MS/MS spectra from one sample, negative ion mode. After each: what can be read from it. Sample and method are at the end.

Spectrum(spectrum="S1", charge="1-", parent_mz=699.4986, productMz=np.array([78.9593, 152.9967, 253.2170, 279.2329, 280.2363, 281.2486, 435.2517]), h=np.array([208, 414, 103, 251, 212, 999, 47]), label=["O3P-", "C3H6O5P-", "C16H29O2-", "C18H31O2-", "", "C18H33O2-", "C21H40O7P-"])
Call: phosphatidic acid; PA 18:1_18:1; C39H73O8P; [M-H]-. Observed at 1198 s. CE 30.

Spectrum(spectrum="S2", charge="1-", parent_mz=676.4958, productMz=np.array([227.2023, 241.2176, 255.2333, 269.2485]), h=np.array([262, 999, 373, 42]), label=["C14H27O2-", "C15H29O2-", "C16H31O2-", "C17H33O2-"])
Call: Level 3: PE 15:0_16:0 | C36H72NO8P | [M-H]-. Observed at 1184 s. CE 30.

Spectrum(spectrum="S3", charge="1-", parent_mz=317.1244, productMz=np.array([57.0343, 59.0136, 87.0094, 99.0461, 113.0619, 124.8982, 164.9975, 173.0464, 212.9984, 213.0155, 253.1084, 271.1186, 276.9911, 317.1248]), h=np.array([835, 247, 999, 819, 227, 164, 161, 176, 172, 236, 250, 935, 196, 301]), label=["C3H5O-", "C2H3O2-", "C3H3O3-", "C5H7O2-", "C6H9O2-", "", "", "C7H9O5-", "", "", "C13H17O5-", "C13H19O6-", "", "precursor"])
Call: Composition C14H21O8-; not identified further. Observed at 1186 s. CE 30.

Spectrum(spectrum="S4", charge="1-", parent_mz=673.4850, productMz=np.array([78.9594, 96.9706, 152.9967, 253.2175, 255.2331, 281.2486, 391.2258, 409.2366, 435.2523]), h=np.array([420, 71, 802, 223, 950, 999, 71, 49, 43]), label=["O3P-", "H2O4P-", "C3H6O5P-", "C16H29O2-", "C16H31O2-", "C18H33O2-", "C19H36O6P-", "C19H38O7P-", "C21H40O7P-"])
Call: Lipid: PA 16:0_18:1 (C37H71O8P, [M-H]-). Observed at 1206 s. CE 30.

Spectrum(spectrum="S5", charge="1-", parent_mz=728.5266, productMz=np.array([140.0127, 196.0384, 253.2174, 267.2328, 281.2486, 295.2644]), h=np.array([57, 43, 226, 999, 660, 106]), label=["C2H7NO4P-", "C5H11NO5P-", "C16H29O2-", "C17H31O2-", "C18H33O2-", "C19H35O2-"])
Call: Lipid: PE 17:1_18:1 (C40H76NO8P, [M-H]-). Observed at 1176 s. CE 30.

Spectrum(spectrum="S6", charge="1-", parent_mz=906.6281, productMz=np.array([168.0438, 281.2486, 282.2520, 307.2646, 331.2645, 357.2801]), h=np.array([58, 999, 55, 75, 116, 637]), label=["C4H11NO4P-", "C18H33O2-", "", "C20H35O2-", "C22H35O2-", "C24H37O2-"])
Call: Ion C51H89NO10P-, likely [M+HCOO]- of C50H88NO8P; structure open. Class: Glycerophospholipids. Observed at 1176 s. CE 30.

Spectrum(spectrum="S7", charge="1-", parent_mz=835.5395, productMz=np.array([78.9593, 152.9965, 223.0014, 241.0122, 253.2177, 255.2326, 281.2480, 283.2641, 329.2479, 419.2567, 469.0757, 527.3126, 535.2180, 835.5349]), h=np.array([105, 470, 102, 798, 569, 474, 399, 999, 111, 200, 94, 100, 96, 132]), label=["O3P-", "C3H6O5P-", "C6H8O7P-", "C6H10O8P-", "C16H29O2-", "C16H31O2-", "C18H33O2-", "C18H35O2-", "C22H33O2-", "C21H40O6P-", "", "C28H48O7P-", "", "precursor"])
Call: Ion C43H80O13P-, likely [M-H]- of C43H81O13P; structure open. Class: Glycerophospholipids. Observed at 1181 s. CE 30.

Spectrum(spectrum="S8", charge="1-", parent_mz=659.4679, productMz=np.array([78.9594, 96.9707, 152.9966, 255.2330, 256.2371, 267.2329, 391.2260, 409.2373]), h=np.array([350, 45, 603, 999, 42, 391, 42, 43]), label=["O3P-", "", "C3H6O5P-", "C16H31O2-", "", "C17H31O2-", "C19H36O6P-", "C19H38O7P-"])
Call: phosphatidic acid; PA 16:0_17:1; C36H69O8P; [M-H]-. Chain lengths come from the fragments; sn-positions and double-bond positions are open. Observed at 1183 s. CE 30.

Spectrum(spectrum="S9", charge="1-", parent_mz=740.5255, productMz=np.array([61.9954, 133.0949, 140.0127, 154.0538, 166.1280, 196.0389, 255.2331, 277.2177, 279.2331, 281.2489, 283.2645, 291.8068, 305.2486, 460.7108]), h=np.array([54, 52, 102, 58, 55, 85, 261, 436, 999, 932, 99, 61, 367, 68]), label=["", "", "C2H7NO4P-", "", "", "C5H11NO5P-", "C16H31O2-", "C18H29O2-", "C18H31O2-", "C18H33O2-", "C18H35O2-", "", "C20H33O2-", ""])
Call: Fragments are those of a phosphatidylethanolamine. Mass fits PE 18:1_18:2, C41H76NO8P, as [M-H]-. Observed at 1193 s. CE 30.

Spectrum(spectrum="S10", charge="1-", parent_mz=812.5848, productMz=np.array([78.9594, 152.9967, 281.2490, 303.2331, 305.2487, 307.2642, 446.3049, 464.3155]), h=np.array([41, 56, 51, 106, 999, 61, 41, 114]), label=["O3P-", "C3H6O5P-", "C18H33O2-", "C20H31O2-", "C20H33O2-", "C20H35O2-", "", "C23H47NO6P-"])
Call: Ion C45H83NO9P-, likely [M+HCOO]- of C44H82NO7P; structure open. Class: Glycerophospholipids. Observed at 1190 s. CE 30.

Spectrum(spectrum="S11", charge="1-", parent_mz=778.5440, productMz=np.array([140.0129, 196.0387, 259.2433, 295.2644, 303.2331, 304.2369, 329.2487]), h=np.array([77, 75, 104, 623, 999, 69, 264]), label=["C2H7NO4P-", "C5H11NO5P-", "C19H31-", "C19H35O2-", "C20H31O2-", "", "C22H33O2-"])
Call: Ion C44H77NO8P-, likely [M-H]- of C44H78NO8P; structure open. Class: Glycerophospholipids. Observed at 1169 s. CE 30.

Spectrum(spectrum="S12", charge="1-", parent_mz=536.5031, productMz=np.array([237.2227, 254.2491, 255.2331, 263.2379, 266.2488, 280.2646, 296.2596, 488.4837, 504.4785, 506.4942, 536.5045]), h=np.array([590, 229, 150, 209, 44, 999, 155, 81, 97, 150, 127]), label=["C16H29O-", "C16H32NO-", "C16H31O2-", "C18H31O-", "", "C18H34NO-", "C18H34NO2-", "C33H62NO-", "C33H62NO2-", "C33H64NO2-", "precursor"])
Call: Lipid Cer 34:1;O2 (C34H67NO3, [M-H]-), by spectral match. Sum composition; the individual chains are not resolved. Belongs to ceramide. Observed at 1196 s. CE 30.

Spectrum(spectrum="S13", charge="1-", parent_mz=861.5556, productMz=np.array([78.9593, 96.9705, 152.9967, 223.0018, 241.0122, 259.0223, 279.2331, 281.2487, 283.2643, 297.0384, 307.2640, 419.2572, 581.3110, 861.5565]), h=np.array([221, 74, 314, 280, 956, 94, 999, 391, 945, 132, 81, 276, 163, 266]), label=["O3P-", "H2O4P-", "C3H6O5P-", "C6H8O7P-", "C6H10O8P-", "C6H12O9P-", "C18H31O2-", "C18H33O2-", "C18H35O2-", "C9H14O9P-", "C20H35O2-", "C21H40O6P-", "C27H50O11P-", "precursor"])
Call: Ion C45H82O13P-, likely [M-H]- of C45H83O13P; structure open. Class: Glycerophospholipids. Observed at 1172 s. CE 30.

Spectrum(spectrum="S14", charge="1-", parent_mz=873.5548, productMz=np.array([78.9594, 112.9864, 152.9968, 223.0016, 241.0121, 269.2487, 283.2640, 291.2330, 297.0381, 305.2490, 419.2567, 581.3102, 623.7559, 873.5595]), h=np.array([66, 191, 380, 262, 671, 112, 979, 999, 74, 226, 100, 107, 63, 115]), label=["O3P-", "", "C3H6O5P-", "C6H8O7P-", "C6H10O8P-", "C17H33O2-", "C18H35O2-", "C19H31O2-", "C9H14O9P-", "C20H33O2-", "C21H40O6P-", "C27H50O11P-", "", "precursor"])
Call: phosphatidylinositol; PI 18:0_19:3; C46H83O13P; [M-H]-. Observed at 1186 s. CE 30.

Spectrum(spectrum="S15", charge="1-", parent_mz=411.3847, productMz=np.array([59.0409, 114.0254, 146.8438, 176.7941, 206.8026, 210.2312, 315.2132, 340.9754, 365.3792, 392.9584, 411.3847]), h=np.array([11, 12, 11, 11, 10, 10, 13, 12, 130, 13, 999]), label=["", "", "", "", "", "", "", "", "C25H49O-", "", "precursor"])
Call: Composition C26H51O3-; not identified further. Class: Fatty Acyls. Observed at 1181 s. CE 30.

Spectrum(spectrum="S16", charge="1-", parent_mz=911.5695, productMz=np.array([75.0809, 86.8645, 152.9969, 223.0020, 241.0119, 283.2640, 285.2583, 297.0380, 329.2484, 331.9320, 419.2577, 560.4919, 581.3133, 911.5699]), h=np.array([83, 73, 327, 137, 999, 952, 138, 80, 657, 75, 160, 76, 185, 312]), label=["C4H11O-", "", "C3H6O5P-", "C6H8O7P-", "C6H10O8P-", "C18H35O2-", "C21H33-", "C9H14O9P-", "C22H33O2-", "", "", "", "", "precursor"])
Call: Lipid: PI 18:0_22:5 (C49H85O13P, [M-H]-). Double-bond positions are not determined. Observed at 1191 s. CE 30.

Spectrum(spectrum="S17", charge="1-", parent_mz=676.5282, productMz=np.array([227.2021, 255.2332, 466.3311]), h=np.array([999, 108, 75]), label=["C14H27O2-", "C16H31O2-", "C23H49NO6P-"])
Call: [M-H]- of PE O-32:0, C37H76NO7P. Observed at 1172 s. CE 30.

Spectrum(spectrum="S18", charge="1-", parent_mz=700.5325, productMz=np.array([78.9594, 152.9967, 253.2174, 254.2207, 281.2487, 282.2519, 446.3047, 464.3152]), h=np.array([64, 102, 999, 46, 182, 121, 50, 73]), label=["O3P-", "C3H6O5P-", "C16H29O2-", "", "C18H33O2-", "", "C23H45NO5P-", "C23H47NO6P-"])
Call: Ion C39H75NO7P-, likely [M-H]- of C39H76NO7P; structure open. Class: Glycerophospholipids. Observed at 1196 s. CE 30.

Spectrum(spectrum="S19", charge="1-", parent_mz=776.5652, productMz=np.array([285.2587, 329.2488, 330.2520, 446.3044, 464.3149]), h=np.array([95, 999, 50, 83, 164]), label=["C21H33-", "C22H33O2-", "", "C23H45NO5P-", "C23H47NO6P-"])
Call: Ion C45H79NO7P-, likely [M-H]- of C45H80NO7P; structure open. Class: Glycerophospholipids. Observed at 1180 s. CE 30.

Spectrum(spectrum="S20", charge="1-", parent_mz=854.5972, productMz=np.array([168.0440, 259.2431, 283.2643, 303.2331, 304.2362, 508.3405]), h=np.array([59, 83, 587, 999, 44, 45]), label=["C4H11NO4P-", "C19H31-", "C18H35O2-", "C20H31O2-", "", "C25H51NO7P-"])
Call: Composition C47H85NO10P-; not identified further. Class: Glycerophospholipids. Observed at 1201 s. CE 30.

Spectrum(spectrum="S21", charge="1-", parent_mz=830.5958, productMz=np.array([112.9867, 281.2487]), h=np.array([106, 999]), label=["", "C18H33O2-"])
Call: Ion C45H85NO10P-, likely [M+HCOO]- of C44H84NO8P; structure open. Class: Glycerophospholipids. Observed at 1186 s. CE 30.

Spectrum(spectrum="S22", charge="1-", parent_mz=734.5012, productMz=np.array([78.9594, 96.9706, 152.9967, 227.2021, 255.2331, 283.2643, 391.2260, 409.2369, 419.2574, 437.2666]), h=np.array([341, 69, 661, 329, 999, 518, 184, 96, 93, 52]), label=["O3P-", "H2O4P-", "C3H6O5P-", "C14H27O2-", "C16H31O2-", "C18H35O2-", "C19H36O6P-", "C19H38O7P-", "C21H40O6P-", "C21H42O7P-"])
Call: Composition C38H73NO10P-; not identified further. Class: Glycerophospholipids. Observed at 1163 s. CE 30.

Spectrum(spectrum="S23", charge="1-", parent_mz=674.5163, productMz=np.array([253.2174, 254.2205, 281.2484, 438.2995]), h=np.array([999, 45, 66, 55]), label=["C16H29O2-", "", "C18H33O2-", "C21H45NO6P-"])
Call: Ion C37H73NO7P-, likely [M-H]- of C37H74NO7P; structure open. Class: Glycerophospholipids. Observed at 1199 s. CE 30.

Spectrum(spectrum="S24", charge="1-", parent_mz=752.5274, productMz=np.array([140.0128, 196.0385, 259.2430, 269.2485, 303.2331, 304.2365, 305.2396]), h=np.array([87, 54, 96, 578, 999, 186, 83]), label=["C2H7NO4P-", "C5H11NO5P-", "C19H31-", "C17H33O2-", "C20H31O2-", "", ""])
Call: Lipid: PE 17:0_20:4 (C42H76NO8P, [M-H]-). Observed at 1180 s. CE 30.

Spectrum(spectrum="S25", charge="1-", parent_mz=816.5532, productMz=np.array([59.0136, 140.0128, 196.0384, 229.1961, 253.2172, 255.2332, 267.2327, 269.2483, 279.2330, 281.2490, 283.2431, 293.2487, 309.2802, 327.2332]), h=np.array([73, 160, 84, 73, 97, 384, 87, 110, 355, 154, 283, 253, 999, 347]), label=["C2H3O2-", "C2H7NO4P-", "C5H11NO5P-", "C17H25-", "C16H29O2-", "C16H31O2-", "C17H31O2-", "C17H33O2-", "C18H31O2-", "C18H33O2-", "C21H31-", "C19H33O2-", "C20H37O2-", "C22H31O2-"])
Call: Head-group and chain ions give phosphatidylethanolamine: PE 20:1_22:6, C47H80NO8P, [M-H]-. Chain lengths come from the fragments; sn-positions and double-bond positions are open. Observed at 1190 s. CE 30.

Spectrum(spectrum="S26", charge="1-", parent_mz=582.5117, productMz=np.array([210.8384, 237.2228, 263.2379, 280.2645, 293.9818, 408.7556, 536.5056]), h=np.array([184, 241, 235, 999, 184, 178, 849]), label=["", "C16H29O-", "C18H31O-", "C18H34NO-", "", "", "C34H66NO3-"])
Call: Composition C35H68NO5-; not identified further. Class: Sphingolipids. Observed at 1176 s. CE 30.

Spectrum(spectrum="S27", charge="1-", parent_mz=714.5120, productMz=np.array([68.0313, 77.8931, 83.0934, 126.9648, 253.2178, 255.2332, 255.9884, 279.2328, 281.1738, 281.2484, 488.2341, 662.6909]), h=np.array([80, 84, 87, 93, 156, 619, 80, 999, 88, 131, 84, 83]), label=["", "", "", "", "C16H29O2-", "C16H31O2-", "", "C18H31O2-", "", "C18H33O2-", "", ""])
Call: Ion C39H73NO8P-, likely [M-H]- of C39H74NO8P; structure open. Class: Glycerophospholipids. Observed at 1191 s. CE 30.

Spectrum(spectrum="S28", charge="1-", parent_mz=790.5439, productMz=np.array([59.0136, 78.9593, 140.0127, 196.0385, 229.1965, 283.2433, 283.2642, 327.2332, 480.3098]), h=np.array([71, 48, 138, 92, 72, 295, 999, 367, 53]), label=["C2H3O2-", "O3P-", "C2H7NO4P-", "C5H11NO5P-", "C17H25-", "C21H31-", "C18H35O2-", "C22H31O2-", "C23H47NO7P-"])
Call: Ion C45H77NO8P-, likely [M-H]- of C45H78NO8P; structure open. Class: Glycerophospholipids. Observed at 1198 s. CE 30.

Spectrum(spectrum="S29", charge="1-", parent_mz=439.3790, productMz=np.array([53.9857, 55.0251, 83.9805, 142.9572, 245.7806, 393.3745, 395.3558]), h=np.array([113, 114, 118, 120, 125, 999, 135]), label=["", "", "", "", "", "C26H49O2-", ""])
Call: Composition C27H51O4-; not identified further. Observed at 1191 s. CE 30.

Spectrum(spectrum="S30", charge="1-", parent_mz=724.5323, productMz=np.array([259.2430, 303.2331, 304.2364, 420.2888, 438.2993]), h=np.array([105, 999, 46, 74, 190]), label=["C19H31-", "C20H31O2-", "", "C21H43NO5P-", "C21H45NO6P-"])
Call: Ion C41H75NO7P-, likely [M-H]- of C41H76NO7P; structure open. Class: Glycerophospholipids. Observed at 1186 s. CE 30.

Spectrum(spectrum="S31", charge="1-", parent_mz=887.5711, productMz=np.array([78.9593, 96.9706, 152.9967, 223.0016, 241.0122, 259.0221, 283.2643, 284.2676, 297.0385, 305.2488, 306.2521, 419.2573, 581.3105, 887.5707]), h=np.array([137, 44, 280, 188, 789, 71, 932, 58, 114, 999, 51, 263, 180, 205]), label=["O3P-", "H2O4P-", "C3H6O5P-", "C6H8O7P-", "C6H10O8P-", "C6H12O9P-", "C18H35O2-", "", "C9H14O9P-", "C20H33O2-", "", "C21H40O6P-", "C27H50O11P-", "precursor"])
Call: Ion C47H84O13P-, likely [M-H]- of C47H85O13P; structure open. Class: Glycerophospholipids. Observed at 1198 s. CE 30.

Spectrum(spectrum="S32", charge="1-", parent_mz=899.5698, productMz=np.array([78.9594, 112.9866, 152.9969, 223.0016, 241.0121, 283.2627, 297.0380, 297.2799, 303.2335, 304.2364, 433.2718, 595.3238, 853.1724, 899.5675]), h=np.array([131, 84, 120, 231, 935, 68, 97, 999, 867, 107, 218, 257, 68, 291]), label=["O3P-", "", "C3H6O5P-", "C6H8O7P-", "C6H10O8P-", "", "C9H14O9P-", "C19H37O2-", "C20H31O2-", "", "C22H42O6P-", "C28H52O11P-", "", "precursor"])
Call: Fragments are those of a phosphatidylinositol. Mass fits PI 19:0_20:4, C48H85O13P, as [M-H]-. Chain lengths come from the fragments; sn-positions and double-bond positions are open. Observed at 1184 s. CE 30.

Spectrum(spectrum="S33", charge="1-", parent_mz=786.5345, productMz=np.array([78.9593, 141.8828, 152.9967, 267.3238, 279.2329, 281.2484, 283.2642, 419.2570, 437.2685, 473.8684, 475.3704, 548.8754, 551.0474, 777.1819]), h=np.array([232, 51, 602, 49, 455, 74, 999, 102, 58, 48, 51, 55, 50, 47]), label=["O3P-", "", "C3H6O5P-", "", "C18H31O2-", "C18H33O2-", "C18H35O2-", "C21H40O6P-", "C21H42O7P-", "", "", "", "", ""])
Call: Ion C42H77NO10P-, likely [M-H]- of C42H78NO10P; structure open. Class: Glycerophospholipids. Observed at 1204 s. CE 30.

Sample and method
Species: Homo sapiens
Mass spectrometer: Thermo Q Exactive Orbitrap
Preparation in this study: Cells scraped, lipids extracted with methanol/MTBE/water, upper phase dried; reversed-phase C18 LC on Thermo Q Exactive Orbitrap with positive/negative polarity switching.
Study design: Untargeted lipidomics of MiaPaCa-2 pancreatic cancer cells compared between control and cystine limitation stress adapted (CLSA) cells. The study asks how chronic cystine limitation reprograms lipid metabolism.
Extract: methanol/MTBE/water lipid extraction (upper MTBE phase)
Material: pancreatic cancer cells
Strain: MiaPaCa-2
Run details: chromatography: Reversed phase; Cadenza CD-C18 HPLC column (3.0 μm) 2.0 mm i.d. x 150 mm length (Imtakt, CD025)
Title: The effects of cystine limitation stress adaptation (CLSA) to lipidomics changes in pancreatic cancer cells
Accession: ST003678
